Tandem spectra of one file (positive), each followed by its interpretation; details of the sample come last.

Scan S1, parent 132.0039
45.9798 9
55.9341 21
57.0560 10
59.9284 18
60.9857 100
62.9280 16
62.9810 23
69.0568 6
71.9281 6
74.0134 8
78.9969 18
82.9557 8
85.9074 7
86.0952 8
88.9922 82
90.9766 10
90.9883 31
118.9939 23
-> No confident match or formula. Retention 27.8 min.

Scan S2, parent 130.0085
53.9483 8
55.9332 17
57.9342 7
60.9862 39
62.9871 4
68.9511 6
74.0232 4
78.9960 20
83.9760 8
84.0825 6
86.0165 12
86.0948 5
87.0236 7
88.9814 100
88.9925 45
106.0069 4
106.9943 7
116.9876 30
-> No annotation. Retention 27.8 min.

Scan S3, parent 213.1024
55.0544 15 C4H7+ (loss of C9H6N2O)
83.0839 8
102.0455 8
116.0007 8
117.0592 8
118.0638 6
125.0472 7
140.9985 7
141.0575 7
144.0801 9 C10H10N+ (loss of C3H3NO)
155.0642 9
169.0762 73 C11H9N2+ (loss of C2H4O)
170.0824 71
173.1078 14
193.9715 6
197.1140 10
198.0798 9 C12H10N2O+•
213.1027 100 C13H13N2O+ (precursor)
-> Likely formula C13H12N2O ([M+H]+, ion C13H13N2O+). Retention 28.0 min.
Ranked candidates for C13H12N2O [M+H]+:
- Harmine, COc1ccc2c(c1)[nH]c1c(C)nccc12, p=0.43
- 6-Methoxyharman, COc1ccc2[nH]c3c(C)nccc3c2c1, p=0.12
- 7-methoxy-1-methyl-2H-pyrido[3,4-b]indole, COc1ccc2c3cc[nH]c(C)c-3nc2c1, p=0.06
- not listed, p=0.39

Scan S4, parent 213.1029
87.0985 7
90.0470 7 C7H6+•
102.0475 13 C8H6+•
120.9559 8
127.0526 7
128.0491 11 C9H6N+ (loss of C4H7NO)
129.0570 8 C9H7N+•
140.1420 7
142.0690 7
143.0698 13
144.0805 16 C10H10N+ (loss of C3H3NO)
145.0748 9
155.0578 19
169.0767 47 C11H9N2+ (loss of C2H4O)
170.0838 67 C11H10N2+•
185.9004 8
198.0782 26 C12H10N2O+•
213.1033 100 C13H13N2O+ (precursor)
-> Likely formula C13H12N2O ([M+H]+, ion C13H13N2O+). Retention 28.0 min.
Ranked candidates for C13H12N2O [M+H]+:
- 6-Methoxyharman, COc1ccc2[nH]c3c(C)nccc3c2c1, p=0.46
- Harmine, COc1ccc2c(c1)[nH]c1c(C)nccc12, p=0.17
- 7-methoxy-1-methyl-5H-pyrido[4,3-b]indole, COc1ccc2c(c1)[nH]c1ccnc(C)c12, p=0.03
- not listed, p=0.34

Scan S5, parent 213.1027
70.0640 13
84.9599 10
93.0565 8 C6H7N+•
95.0478 5
125.9896 4
128.0495 11 C9H6N+ (loss of C4H7NO)
144.0691 6 C9H8N2+•
144.0818 5 C10H10N+ (loss of C3H3NO)
155.8893 6
158.0031 5
169.0770 44 C11H9N2+ (loss of C2H4O)
170.0848 19 C11H10N2+•
171.0867 9
184.1548 5
185.1063 5
185.1574 7
198.0786 17 C12H10N2O+•
213.1026 100 C13H13N2O+ (precursor)
-> Likely formula C13H12N2O ([M+H]+, ion C13H13N2O+). Retention 28.4 min.
Ranked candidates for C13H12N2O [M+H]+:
- Harmine, COc1ccc2c(c1)[nH]c1c(C)nccc12, p=0.43
- 6-Methoxyharman, COc1ccc2[nH]c3c(C)nccc3c2c1, p=0.11
- 7-methoxy-1-methyl-2H-pyrido[3,4-b]indole, COc1ccc2c3cc[nH]c(C)c-3nc2c1, p=0.04
- not listed, p=0.42

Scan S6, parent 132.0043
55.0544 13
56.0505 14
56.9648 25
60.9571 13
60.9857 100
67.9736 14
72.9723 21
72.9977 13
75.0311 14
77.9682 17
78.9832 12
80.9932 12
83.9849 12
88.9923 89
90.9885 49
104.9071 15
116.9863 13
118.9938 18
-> No annotation. Retention 28.9 min.

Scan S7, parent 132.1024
57.0576 9
69.0702 17 C5H9+ (loss of CH5NO2)
71.0491 8 C4H7O+ (loss of C2H7NO)
71.9293 7
80.9921 6
86.0965 100 C5H12N+ (loss of CH2O2)
87.0927 7
88.0140 31
88.9925 5
90.9873 11
104.0080 10
118.9813 6
126.9979 5
-> Likely formula C6H13NO2 ([M+H]+, ion C6H14NO2+). Class: Carboxylic acids and derivatives. Retention 29.1 min.
Ranked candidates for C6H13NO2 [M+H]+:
- Leucine, CC(C)CC(N)C(=O)O, p=0.34
- Isoleucine, CCC(C)C(N)C(=O)O, p=0.04
- not listed, p=0.62

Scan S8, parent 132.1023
57.0560 10
60.9868 9
67.0540 10 C5H7+ (loss of CH7NO2)
68.9361 6
69.0688 5
78.9968 7
86.0963 100 C5H12N+ (loss of CH2O2)
87.0985 11
88.0123 20
89.0253 7
90.0468 8
90.9875 4
102.0075 7
106.0660 9
108.9897 8
-> Likely formula C6H13NO2 ([M+H]+, ion C6H14NO2+). Class: Carboxylic acids and derivatives. Retention 29.5 min.
Ranked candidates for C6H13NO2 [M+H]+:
- Leucine, CC(C)CC(N)C(=O)O, p=0.08
- Isoleucine, CCC(C)C(N)C(=O)O, p=0.08
- not listed, p=0.84

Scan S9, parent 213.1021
69.0687 11
84.9588 24
98.9745 10
115.0550 8 C9H7+ (loss of C4H6N2O)
120.9518 9
125.9914 9
133.9823 10
142.0649 12 C10H8N+ (loss of C3H5NO)
143.0602 10 C9H7N2+ (loss of C4H6O)
143.0727 7 C10H9N+•
144.0807 14 C10H10N+ (loss of C3H3NO)
156.9728 10
169.0756 58 C11H9N2+ (loss of C2H4O)
170.0838 48 C11H10N2+•
185.1640 8
194.9538 16
198.0785 33 C12H10N2O+•
213.1034 100 C13H13N2O+ (precursor)
-> Likely formula C13H12N2O ([M+H]+, ion C13H13N2O+). Retention 29.5 min.
Ranked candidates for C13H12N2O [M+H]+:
- Harmine, COc1ccc2c(c1)[nH]c1c(C)nccc12, p=0.43
- 6-Methoxyharman, COc1ccc2[nH]c3c(C)nccc3c2c1, p=0.09
- 7-methoxy-1-methyl-2H-pyrido[3,4-b]indole, COc1ccc2c3cc[nH]c(C)c-3nc2c1, p=0.06
- not listed, p=0.42

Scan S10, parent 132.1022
57.0570 12
62.9805 21
86.0959 100 C5H12N+ (loss of CH2O2)
88.0126 31
90.9882 10
118.9833 21
-> Likely formula C6H13NO2 ([M+H]+, ion C6H14NO2+). Class: Carboxylic acids and derivatives. Retention 30.0 min.
Ranked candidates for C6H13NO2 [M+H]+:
- Leucine, CC(C)CC(N)C(=O)O, p=0.17
- Isoleucine, CCC(C)C(N)C(=O)O, p=0.04
- not listed, p=0.79

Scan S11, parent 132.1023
56.0495 9 C3H6N+ (loss of C3H8O2)
69.0669 12
86.0960 100 C5H12N+ (loss of CH2O2)
86.9554 6
88.0140 23
88.9125 6
88.9803 7
88.9927 6
90.9892 6
118.9854 11
-> Likely formula C6H13NO2 ([M+H]+, ion C6H14NO2+). Class: Carboxylic acids and derivatives. Retention 30.0 min.
Ranked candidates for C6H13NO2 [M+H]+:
- Leucine, CC(C)CC(N)C(=O)O, p=0.30
- Isoleucine, CCC(C)C(N)C(=O)O, p=0.12
- not listed, p=0.58

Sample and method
Organism: Pseudomonas aeruginosa
Mass spectrometer: timsTOF Pro
Material: bacterial cell pellet
Extract: methanol
Strain: isolate Psae1837
Time: grown to OD600 about 2
Method: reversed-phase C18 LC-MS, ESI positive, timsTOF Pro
Medium: LB medium
Data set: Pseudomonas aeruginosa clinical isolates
